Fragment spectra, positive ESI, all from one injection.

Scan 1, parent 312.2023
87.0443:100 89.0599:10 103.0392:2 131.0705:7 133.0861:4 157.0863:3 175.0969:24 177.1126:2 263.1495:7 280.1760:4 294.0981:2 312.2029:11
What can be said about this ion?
C13H30NO7+; most likely C13H26O7 as [M+NH4]+. No structure assigned. Retention 3.9 min.
Candidates for C13H26O7 [M+NH4]+, with the chance of each: COCCOCCOCCOCCOCCOC(C)=O 0.18 | 2-methoxy-1,4,7,10,13,16-hexaoxacyclooctadecane, COC1COCCOCCOCCOCCOCCO1 0.07 | COCCOCCOCCOCCOCCOCC=O 0.03 | other 0.72

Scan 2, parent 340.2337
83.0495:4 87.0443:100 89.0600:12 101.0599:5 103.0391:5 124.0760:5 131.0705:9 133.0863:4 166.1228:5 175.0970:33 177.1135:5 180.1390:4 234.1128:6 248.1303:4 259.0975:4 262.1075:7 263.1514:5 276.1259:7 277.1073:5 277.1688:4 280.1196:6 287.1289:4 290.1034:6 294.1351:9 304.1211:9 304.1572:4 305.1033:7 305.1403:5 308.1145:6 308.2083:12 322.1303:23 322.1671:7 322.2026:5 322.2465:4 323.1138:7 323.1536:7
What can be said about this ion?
Ion formula C15H34NO7+; adduct and structure open. Another ion of the same compound would help confirm this. Retention 4.0 min.

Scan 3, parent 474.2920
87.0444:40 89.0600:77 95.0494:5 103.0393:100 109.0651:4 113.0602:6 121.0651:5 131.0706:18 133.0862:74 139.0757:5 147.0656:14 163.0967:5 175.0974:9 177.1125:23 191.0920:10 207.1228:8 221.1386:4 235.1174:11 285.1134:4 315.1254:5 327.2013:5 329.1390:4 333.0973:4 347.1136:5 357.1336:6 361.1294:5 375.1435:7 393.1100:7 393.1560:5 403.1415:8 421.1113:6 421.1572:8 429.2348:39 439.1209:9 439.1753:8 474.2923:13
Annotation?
C20H44NO11+; most likely C20H40O11 as [M+NH4]+. No structure assigned. Retention 4.0 min.
Candidates for C20H40O11 [M+NH4]+, with the chance of each: CCOC(=O)COCCOCCOCCOCCOCCOCCOCCOCCO (in silico) 0.19 | other 0.81

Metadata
Source given for the study: environmental samples
MS platform: Q Exactive
Preparation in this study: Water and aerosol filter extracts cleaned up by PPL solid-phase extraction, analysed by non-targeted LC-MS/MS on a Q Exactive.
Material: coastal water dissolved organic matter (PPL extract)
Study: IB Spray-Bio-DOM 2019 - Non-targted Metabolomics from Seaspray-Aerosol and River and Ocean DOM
